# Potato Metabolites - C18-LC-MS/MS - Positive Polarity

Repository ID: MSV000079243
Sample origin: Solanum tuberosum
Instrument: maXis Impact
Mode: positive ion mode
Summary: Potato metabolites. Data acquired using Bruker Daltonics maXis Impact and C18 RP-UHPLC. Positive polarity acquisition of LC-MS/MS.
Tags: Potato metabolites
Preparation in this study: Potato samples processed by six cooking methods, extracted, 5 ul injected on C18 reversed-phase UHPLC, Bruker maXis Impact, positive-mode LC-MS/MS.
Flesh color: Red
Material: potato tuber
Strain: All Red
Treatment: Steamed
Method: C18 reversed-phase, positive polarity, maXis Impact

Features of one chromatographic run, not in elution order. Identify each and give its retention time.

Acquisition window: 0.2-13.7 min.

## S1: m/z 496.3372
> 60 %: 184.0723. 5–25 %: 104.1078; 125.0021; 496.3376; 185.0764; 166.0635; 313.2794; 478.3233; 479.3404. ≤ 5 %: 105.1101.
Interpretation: lysophosphatidylcholine; LPC 16:0; C24H50NO7P; [M+H]+. Branching and the place of the chain on the backbone are not determined. RT = 8.7 min.
Assigned peaks: m/z 104.1078 C5H14NO+; m/z 184.0723 C5H15NO4P+; m/z 496.3376 C24H51NO7P+ precursor

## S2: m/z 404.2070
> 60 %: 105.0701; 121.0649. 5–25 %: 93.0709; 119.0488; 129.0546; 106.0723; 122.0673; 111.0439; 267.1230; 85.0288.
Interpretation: C22H30NO6+; most likely C22H26O6 as [M+NH4]+. No structure assigned. RT = 7.4 min.
Assigned peaks: m/z 85.0288 C4H5O2+; m/z 93.0709 C7H9+; m/z 105.0701 C8H9+; m/z 111.0439 C6H7O2+; m/z 119.0488 C8H7O+; m/z 121.0649 C8H9O+; m/z 129.0546 C6H9O3+; m/z 267.1230 C14H19O5+
Structure candidates for C22H26O6 [M+NH4]+, most likely first: Cc1ccc(C2OC3COC(c4ccc(C)cc4)OC3C(C(O)CO)O2)cc1 (0.47); Cc1ccc(C2OCC(C(O)C(O)C3COC(c4ccc(C)cc4)O3)O2)cc1 (0.09); Cc1ccccc1C1OC2COC(c3ccccc3C)OC2C(C(O)CO)O1 (0.04); Cc1ccc(C2OCC(C3OC(c4ccc(C)cc4)OC3C(O)CO)O2)cc1 (0.03); other (0.37)

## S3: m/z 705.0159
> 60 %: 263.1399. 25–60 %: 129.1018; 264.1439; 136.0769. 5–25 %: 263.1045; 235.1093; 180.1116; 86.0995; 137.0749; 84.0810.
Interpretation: Formula C20H22BrFN4O18 ([M+H]+), rings plus double bonds: 11. No structure assigned. RT = 5.8 min.
Assigned peaks: m/z 84.0810 C5H10N+; m/z 137.0749 C9H10F+; m/z 180.1116 C9H14N3O+

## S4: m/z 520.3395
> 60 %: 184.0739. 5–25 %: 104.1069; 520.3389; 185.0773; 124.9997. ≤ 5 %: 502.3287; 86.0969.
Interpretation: Fragments are those of a lysophosphatidylcholine. Mass fits LPC 18:2, C26H50NO7P, as [M+H]+. RT = 8.4 min.
Assigned peaks: m/z 86.0969 C5H12N+; m/z 104.1069 C5H14NO+; m/z 124.9997 C2H6O4P+; m/z 502.3287 C26H49NO6P+ loss of H2O; m/z 520.3389 C26H51NO7P+ precursor

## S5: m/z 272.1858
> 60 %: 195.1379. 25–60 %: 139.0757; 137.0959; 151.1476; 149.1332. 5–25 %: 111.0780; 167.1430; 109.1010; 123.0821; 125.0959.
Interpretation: C14H26NO4+; most likely C14H22O4 as [M+NH4]+. No structure assigned. RT = 7.0 min.
Assigned peaks: m/z 109.1010 C8H13+; m/z 125.0959 C8H13O+; m/z 137.0959 C9H13O+; m/z 139.0757 C8H11O2+; m/z 149.1332 C11H17+; m/z 151.1476 C11H19+; m/z 167.1430 C11H19O+; m/z 195.1379 C12H19O2+ loss of C2H7NO2

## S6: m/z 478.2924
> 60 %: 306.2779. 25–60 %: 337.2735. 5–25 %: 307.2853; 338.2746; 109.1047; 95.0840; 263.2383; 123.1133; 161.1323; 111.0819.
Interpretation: Fragments are those of a lysophosphatidylethanolamine. Mass fits LPE 18:2, C23H44NO7P, as [M+H]+. RT = 8.3 min.
Assigned peaks: m/z 95.0840 C7H11+; m/z 161.1323 C12H17+; m/z 263.2383 C18H31O+; m/z 306.2779 C20H36NO+; m/z 337.2735 C21H37O3+

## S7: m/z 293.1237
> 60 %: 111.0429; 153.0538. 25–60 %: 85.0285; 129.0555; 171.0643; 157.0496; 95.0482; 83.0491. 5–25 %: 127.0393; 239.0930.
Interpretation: Ion formula C12H21O8+; adduct and structure open. RT = 5.8 min.
Assigned peaks: m/z 83.0491 C5H7O+; m/z 85.0285 C4H5O2+; m/z 95.0482 C6H7O+; m/z 111.0429 C6H7O2+; m/z 127.0393 C6H7O3+; m/z 129.0555 C6H9O3+; m/z 153.0538 C8H9O3+; m/z 157.0496 C7H9O4+; m/z 171.0643 C8H11O4+; m/z 239.0930 C12H15O5+ loss of 3 H2O

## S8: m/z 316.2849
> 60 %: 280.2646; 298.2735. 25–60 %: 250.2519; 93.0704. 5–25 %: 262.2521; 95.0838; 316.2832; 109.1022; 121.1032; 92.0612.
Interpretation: Best ion formula, uncertain: C18H38NO3+. RT = 7.6 min.
Assigned peaks: m/z 93.0704 C7H9+; m/z 109.1022 C8H13+; m/z 250.2519 C17H32N+ loss of CH6O3; m/z 262.2521 C18H32N+ loss of 3 H2O; m/z 280.2646 C18H34NO+ loss of 2 H2O; m/z 298.2735 C18H36NO2+ loss of H2O; m/z 316.2832 C18H38NO3+ precursor

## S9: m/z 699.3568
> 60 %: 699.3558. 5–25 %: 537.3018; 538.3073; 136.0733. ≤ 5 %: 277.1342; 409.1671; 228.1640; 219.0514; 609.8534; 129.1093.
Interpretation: Ion C38H45F2N8O3+; neutral C38H44F2N8O3, RDBE 20; structure open. RT = 8.0 min.
Assigned peaks: m/z 219.0514 C9H7N4O3+; m/z 228.1640 C7H20F2N5O+; m/z 699.3558 C38H45F2N8O3+ precursor

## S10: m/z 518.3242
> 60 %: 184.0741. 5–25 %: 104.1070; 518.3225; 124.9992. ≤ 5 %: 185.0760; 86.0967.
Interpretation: LPC 18:3, C26H48NO7P, [M+H]+; lysophosphatidylcholine by its class-specific fragments. RT = 8.1 min.
Assigned peaks: m/z 86.0967 C5H12N+; m/z 104.1070 C5H14NO+; m/z 124.9992 C2H6O4P+; m/z 518.3225 C26H49NO7P+ precursor

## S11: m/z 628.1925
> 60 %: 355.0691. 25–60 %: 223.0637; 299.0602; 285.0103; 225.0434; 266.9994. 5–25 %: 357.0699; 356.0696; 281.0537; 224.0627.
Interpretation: Level 4: C27H34NO16+. RT = 12.0 min.
Assigned peaks: m/z 266.9994 C7H7O11+; m/z 285.0103 C7H9O12+; m/z 299.0602 C9H15O11+
